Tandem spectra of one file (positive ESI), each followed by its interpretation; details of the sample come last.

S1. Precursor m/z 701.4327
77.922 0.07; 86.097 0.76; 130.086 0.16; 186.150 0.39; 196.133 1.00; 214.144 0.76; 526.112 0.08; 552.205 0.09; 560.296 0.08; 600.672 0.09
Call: Ion C34H61N4O11+, likely [M+NH4]+ of C34H57N3O11; structure open. Class: Peptidomimetics. Retention 6.2 min.
Structure candidates for C34H57N3O11 [M+NH4]+, most likely first: CCC(C(=O)O)C1C(=O)OC(C(C)C)C(=O)N(C)C(C(C)C)C(=O)OC(C(C)C)C(=O)N(C)C(C(C)C)C(=O)OC(C(C)C)C(=O)N1C (in silico): 0.06; CC(C)C1OC(=O)C(C(C)C)N(C)C(=O)C(C(C)C)OC(=O)C(C(C)CC(=O)O)N(C)C(=O)C(C(C)C)OC(=O)C(C(C)C)N(C)C1=O (in silico): 0.04; CCC(C(=O)O)C1OC(=O)C(C(C)C)N(C)C(=O)C(C(C)C)OC(=O)C(C(C)C)N(C)C(=O)C(C(C)C)OC(=O)C(C(C)C)N(C)C1=O (in silico): 0.03; something else: 0.87
Fragment ions: 86.097 C5H12N+; 130.086 C6H12NO2+; 186.150 C10H20NO2+; 196.133 C11H18NO2+; 214.144 C11H20NO3+

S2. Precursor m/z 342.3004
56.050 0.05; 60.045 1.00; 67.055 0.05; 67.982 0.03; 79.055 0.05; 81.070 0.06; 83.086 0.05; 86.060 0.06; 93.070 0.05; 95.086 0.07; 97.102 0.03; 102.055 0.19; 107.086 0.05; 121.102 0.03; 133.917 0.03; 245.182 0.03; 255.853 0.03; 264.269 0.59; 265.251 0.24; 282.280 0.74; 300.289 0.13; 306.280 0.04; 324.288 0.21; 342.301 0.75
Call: Ion formula C20H40NO3+; adduct and structure open. Retention 6.4 min.
Fragment ions: 56.050 C3H6N+; 60.045 C2H6NO+; 67.055 C5H7+; 79.055 C6H7+; 81.070 C6H9+; 83.086 C6H11+; 86.060 C4H8NO+; 93.070 C7H9+; 95.086 C7H11+; 102.055 C4H8NO2+; 107.086 C8H11+; 264.269 C18H34N+ loss of C2H6O3; 282.280 C18H36NO+ loss of C2H4O2; 300.289 C18H38NO2+ loss of C2H2O; 324.288 C20H38NO2+ loss of H2O; 342.301 C20H40NO3+ (precursor)

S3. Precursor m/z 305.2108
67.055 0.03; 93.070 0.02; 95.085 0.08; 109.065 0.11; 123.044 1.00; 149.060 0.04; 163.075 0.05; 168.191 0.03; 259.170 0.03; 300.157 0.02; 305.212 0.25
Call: Tentative composition C19H29O3+. Retention 6.6 min.
Fragment ions: 95.085 C7H11+; 109.065 C7H9O+ loss of C12H20O2; 123.044 C7H7O2+ loss of C12H22O; 149.060 C9H9O2+ loss of C10H20O; 163.075 C10H11O2+ loss of C9H18O; 305.212 C19H29O3+ (precursor)

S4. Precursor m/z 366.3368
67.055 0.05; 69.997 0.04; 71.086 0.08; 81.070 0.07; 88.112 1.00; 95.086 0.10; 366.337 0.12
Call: Ion C23H44NO2+, likely [M+H]+ of C23H43NO2; structure open. Retention 6.8 min.
Structure candidates for C23H43NO2 [M+H]+, most likely first: N-pentyl-11-[(2S,3R)-3-pentyloxiran-2-yl]undec-9-enamide, CCCCCNC(=O)CCCCCCCC=CCC1OC1CCCCC: 0.48; something else: 0.52
Fragment ions: 67.055 C5H7+; 71.086 C5H11+; 81.070 C6H9+; 88.112 C5H14N+; 95.086 C7H11+; 366.337 C23H44NO2+ (precursor)

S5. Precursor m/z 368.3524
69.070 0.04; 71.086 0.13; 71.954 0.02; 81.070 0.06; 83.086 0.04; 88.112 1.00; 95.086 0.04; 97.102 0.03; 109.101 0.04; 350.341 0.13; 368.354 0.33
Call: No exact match. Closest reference: 3-hydroxyheptadecanoyl amylamine, CCCCCCCCCCCCCCC(O)CC(=O)NCCCCC ([M+H]+ 356.3523), shifted by +12.0000 (+C). Ion C23H46NO2+, neutral C23H45NO2. The link is tentative. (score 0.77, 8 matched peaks). Retention 7.2 min.
Fragment ions: 69.070 C5H9+; 71.086 C5H11+; 81.070 C6H9+; 83.086 C6H11+; 88.112 C5H14N+; 95.086 C7H11+; 97.102 C7H13+; 109.101 C8H13+; 350.341 C23H44NO+ loss of H2O; 368.354 C23H46NO2+ (precursor)

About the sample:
Source: Mus musculus
Mass spectrometer: Q Exactive
Run details: setting: chronic disruption of rhythms; strain: C57BL/6N; time: day -1; latitude and longitude as deposited: 40.10 N, 107.25 W; treatment: vehicle (borate-buffered saline); material: feces; social defeat: SD; method: C18 reverse phase, positive mode, Q Exactive
Data set: ONR Primary - Stool
Accession: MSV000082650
